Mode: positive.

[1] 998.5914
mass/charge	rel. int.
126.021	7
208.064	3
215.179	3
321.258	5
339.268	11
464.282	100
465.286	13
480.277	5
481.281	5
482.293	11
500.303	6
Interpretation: Unassigned. Retention 7.8 min.

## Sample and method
Organism: Burkholderia
Mass spectrometer: Orbitrap ID-X
Study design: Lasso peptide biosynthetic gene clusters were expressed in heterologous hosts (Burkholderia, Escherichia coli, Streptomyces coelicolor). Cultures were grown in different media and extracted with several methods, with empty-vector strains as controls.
Extract: butanol
Method: Orbitrap ID-X LC-MS/MS
Medium: 2S4G
Study: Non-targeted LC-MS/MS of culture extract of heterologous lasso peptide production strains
